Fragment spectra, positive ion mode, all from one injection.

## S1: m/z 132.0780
strong (>30%): 132.078 [precursor]
medium (5-30%): 90.055 [C3H8NO2+ (CH2N2 lost)] 86.096
weak (<5%): 115.088 114.066 [C4H8N3O+ (H2O lost)] 87.055 [C3H7N2O+ (CH3NO lost)]
ID: Best structure, with high confidence: Creatine, CN(CC(=O)O)C(=N)N (C4H9N3O2, [M+H]+). Likely class: Carboxylic acids and derivatives. Confidence 0.96. Elutes at 17 s.
Chance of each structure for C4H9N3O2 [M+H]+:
Creatine, CN(CC(=O)O)C(=N)N 96%
none of these 4%

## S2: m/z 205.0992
strong (>30%): 188.072 [C11H10NO2+ (NH3 lost)]
medium (5-30%): 205.100 [precursor] 146.061 [C9H8NO+ (C2H5NO lost)] 189.075 144.082 [C10H10N+ (CH3NO2 lost)] 118.066 [C8H8N+ (C3H5NO2 lost)] 159.093 [C10H11N2+ (CH2O2 lost)]
weak (<5%): 132.082 170.061 143.074 142.067 147.064 130.066 115.055
ID: Ion formula C11H13N2O2+; adduct and structure open. Likely class: Indoles and derivatives. Confidence 1.00. Elutes at 107 s.

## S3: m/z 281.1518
strong (>30%): 136.077 [C8H10NO+] 281.151 [precursor]
medium (5-30%): 120.082 [C8H10N+] 86.094 116.071 [C5H10NO2+] 137.082 177.102 [C10H13N2O+] 119.050 [C8H7O+] 264.123 [C14H18NO4+ (NH3 lost)] 175.083 263.109 110.071 272.165 87.100 197.133 187.106 235.120 246.080
ID: Ion formula C14H21N2O4+; adduct and structure open. Likely class: Carboxylic acids and derivatives. Confidence 0.96. Elutes at 107 s.

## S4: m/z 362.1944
strong (>30%): 243.133 [C11H19N2O4+] 215.143 86.096 [C5H12N+] 362.191 [precursor] 231.101 [C14H15O3+] 344.182 [C15H26N3O6+ (H2O lost)] 360.219
medium (5-30%): 213.163 [C11H21N2O2+] 343.192 147.078 [C5H11N2O3+] 185.168 [C10H21N2O+] 120.067 [C4H10NO3+] 185.095 281.156 120.079 213.084 110.075 345.189
ID: C15H28N3O7+; most likely C15H27N3O7 as [M+H]+. No structure assigned. Confidence 0.94. Elutes at 108 s.

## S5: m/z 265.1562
strong (>30%): 120.081 [C8H10N+] 265.157 [precursor]
medium (5-30%): 219.147 121.084 86.096 [C5H12N+]
weak (<5%): 104.054 118.086 [C5H12NO2+] 260.198 110.073 244.028 143.120 84.081 [C5H10N+] 175.124 [C11H15N2+ (C3H6O3 lost)] 192.108 100.077 147.117 233.166 220.124
ID: Tentative: Phenylalanylvaline (C14H20N2O3, [M+H]+), CC(C)C(NC(=O)C(N)Cc1ccccc1)C(=O)O, or a close isomer. (Organic acids and derivatives > Carboxylic acids and derivatives). Elutes at 127 s.

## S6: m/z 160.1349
strong (>30%): 86.096 [C5H12N+ (C3H6O2 lost)] 160.136 [precursor]
medium (5-30%): 114.127 [C7H16N+ (CH2O2 lost)]
weak (<5%): 157.918 131.982 150.181 95.017 97.971 153.956 116.072 141.959
ID: Ion formula C8H18NO2+; adduct and structure open. Confidence 1.00. Elutes at 137 s.

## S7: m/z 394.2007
strong (>30%): 120.082 [C8H10N+] 277.121 [C14H17N2O4+] 136.076 [C8H10NO+] 263.142 [C14H19N2O3+] 249.129 [C18H17O+] 86.097 [C5H12N+] 392.193 209.094
medium (5-30%): 166.085 129.103 [C6H13N2O+] 215.140 [C10H19N2O3+] 394.199 [precursor] 392.158 249.163 [C14H21N2O2+] 374.172 181.101 [C14H13+] 229.119 [C10H17N2O4+] 116.071 [C5H10NO2+]
ID: C19H28N3O6+; most likely C19H27N3O6 as [M+H]+. No structure assigned. Confidence 0.92. Elutes at 160 s.

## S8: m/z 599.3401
strong (>30%): 599.342 [precursor] 371.230 510.292 [C24H40N5O7+ (C3H7NO2 lost)] 169.099 [C8H13N2O2+]
medium (5-30%): 397.210 201.125 [C9H17N2O3+] 326.175 511.297 282.184 597.363 141.103 [C7H13N2O+] 372.235 120.080 [C8H10N+] 398.213 597.265 229.122 183.152 [C10H19N2O+] 136.077 [C8H10NO+]
ID: C27H47N6O9+; most likely C27H46N6O9 as [M+H]+. No structure assigned. Likely class: Polypeptides. Confidence 0.91. Elutes at 178 s.

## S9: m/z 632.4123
strong (>30%): 632.414 [precursor] 373.278 [C22H34FN4+] 355.264 447.243 [C28H32FN2O2+]
medium (5-30%): 465.253 429.235 [C28H30FN2O+] 356.270 614.402 [C36H49FN7O+ (H2O lost)] 623.908 630.344 391.291 605.903 466.251 159.122 483.264 161.132 [C12H17+] 448.247 629.383
ID: C36H51FN7O2+ fits the precursor and fragments; [M+H]+ of C36H50FN7O2. Structure not assigned. Elutes at 309 s.

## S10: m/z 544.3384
strong (>30%): 544.339 [precursor] 485.266 [C23H43NaO7P+ (C3H9N lost)] 104.107 [C5H14NO+]
medium (5-30%): 486.270 146.980 541.325
weak (<5%): 487.270 524.372 340.289 86.095 [C5H12N+] 339.292 109.105 379.287 459.250 [C21H41NaO7P+ (C5H11N lost)] 133.065 372.199 226.040 215.185
ID: Ion formula C26H52NNaO7P+; adduct and structure open. Likely class: Glycerophospholipids. Confidence 1.00. Elutes at 470 s.

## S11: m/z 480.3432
strong (>30%): 480.345 [precursor] 104.107 [C5H14NO+]
medium (5-30%): 184.075 125.000 [C2H6O4P+] 339.291 [C21H39O3+] 313.277 [C19H37O3+] 181.029 240.104 327.293 [C20H39O3+]
weak (<5%): 86.095 340.295 166.061 155.014 187.114 [C13H15O+] 425.339 [C22H50O5P+ (C2HNO lost)] 462.301 420.210 185.079
ID: C24H51NO6P+; most likely C24H50NO6P as [M+H]+. No structure assigned. Likely class: Glycerophospholipids. Confidence 0.91. Elutes at 476 s.

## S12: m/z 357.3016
strong (>30%): 265.255 [C18H33O+ (C3H8O3 lost)] 339.294 [C21H39O3+ (H2O lost)] 284.267
medium (5-30%): 340.293 357.297 107.087 [C8H11+] 95.086 [C7H11+] 85.100 [C6H13+] 266.261 247.233 177.173 81.070 [C6H9+] 111.120 151.155 136.995 355.251 204.070 222.161
ID: Ion formula C21H41O4+; adduct and structure open. Confidence 0.95. Elutes at 506 s.

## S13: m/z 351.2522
strong (>30%): 351.249 [precursor] 261.221 109.102 [C8H13+] 243.209
medium (5-30%): 279.231 135.120 262.233 349.369 207.147 137.138 349.264 349.304 81.072 131.083 311.196 112.029 137.097 [C9H13O+] 348.747
ID: Lipid MG 16:1 (C19H36O4, [M+Na]+); chains and positions are not fixed. Another ion of the same compound would help confirm this. Confidence 0.91. Elutes at 524 s.

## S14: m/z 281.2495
strong (>30%): 245.226 [C18H29+ (2 H2O lost)] 263.236 [C18H31O+ (H2O lost)] 123.118 [C9H15+] 151.149 [C11H19+] 97.103 [C7H13+] 137.097 [C9H13O+] 119.084 [C9H11+] 81.069 [C6H9+] 83.085 [C6H11+] 79.055 161.135 135.118 [C10H15+]
medium (5-30%): 139.114 [C9H15O+] 95.083 121.104 133.102 [C10H13+] 167.149 179.144 [C12H19O+]
ID: Tentative: FA 18:2 (C18H32O2, [M+H]+). Class: fatty acid. Elutes at 589 s.

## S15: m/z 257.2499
strong (>30%): 257.250 [precursor]
medium (5-30%): 85.102 [C6H13+]
weak (<5%): 103.075 [C5H11O2+] 89.058 117.092 [C6H13O2+] 149.132 111.084 107.085 [C8H11+] 187.172 [C11H23O2+ (C5H10 lost)] 163.147 219.215 239.139 86.093 111.119 [C8H15+] 159.142 139.112 [C9H15O+] 201.189 83.086 [C6H11+]
ID: Ion formula C16H33O2+; adduct and structure open. Likely class: Fatty Acyls. Confidence 0.92. Elutes at 618 s.
Chance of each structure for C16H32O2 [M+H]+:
Methyl pentadecanoate, CCCCCCCCCCCCCCC(=O)OC 21%
10,13-dimethyltetradecanoic acid, CC(C)CCC(C)CCCCCCCCC(=O)O 4%
none of these 75%

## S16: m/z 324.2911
strong (>30%): 283.264 [C18H35O2+ (C2H3N lost)] 265.254 [C18H33O+ (C2H5NO lost)] 247.244 [C18H31+ (C2H7NO2 lost)] 284.300 83.084 [C6H11+] 299.259 266.256 191.183 139.117
medium (5-30%): 171.141 213.191 284.272 285.305 177.164 [C13H21+] 157.123 [C9H17O2+] 97.063 [C6H9O+] 125.098 [C8H13O+] 85.101 [C6H13+]
ID: Ion formula C20H38NO2+; adduct and structure open. Confidence 0.90. Elutes at 633 s.

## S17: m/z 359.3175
strong (>30%): 341.307 [C21H41O3+ (H2O lost)] 267.271 [C18H35O+ (C3H8O3 lost)] 268.273
medium (5-30%): 342.315 123.116 [C9H15+] 85.101 [C6H13+] 265.256 [C18H33O+ (C3H10O3 lost)] 357.272 339.228 286.288 168.189 341.263 288.920 249.259 [C18H33+] 250.263 103.076 [C5H11O2+] 298.138 95.087 [C7H11+]
ID: Ion formula C21H43O4+; adduct and structure open. Likely class: Glycerolipids. Confidence 0.98. Elutes at 638 s.

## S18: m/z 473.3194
strong (>30%): 473.318 [precursor] 361.195 [C21H30O3P+] 417.256 [C25H38O3P+ (C4H8 lost)] 249.069
medium (5-30%): 305.132 [C17H22O3P+] 362.195 306.136 471.344 418.263 250.070
weak (<5%): 326.289 132.096 357.299 305.999 323.142 470.368 241.210 175.151
ID: C29H46O3P+; most likely C29H45O3P as [M+H]+. No structure assigned. Likely class: Benzene and substituted derivatives. Confidence 0.90. Elutes at 701 s.
Chance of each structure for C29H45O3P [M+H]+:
CC(C)(C)c1ccc(OP(C)(=O)Oc2ccc(C(C)(C)C)cc2C(C)(C)C)c(C(C)(C)C)c1 25%
bis(2,4-ditert-butylphenyl) methyl phosphite, COP(Oc1ccc(C(C)(C)C)cc1C(C)(C)C)Oc1ccc(C(C)(C)C)cc1C(C)(C)C 14%
Cc1cc(C(C)(C)C)c(OP(O)Oc2ccc(C(C)(C)C)cc2C(C)(C)C)c(C(C)(C)C)c1 11%
none of these 50%

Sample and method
Sample origin: Mus musculus
Instrument: maXis
Preparation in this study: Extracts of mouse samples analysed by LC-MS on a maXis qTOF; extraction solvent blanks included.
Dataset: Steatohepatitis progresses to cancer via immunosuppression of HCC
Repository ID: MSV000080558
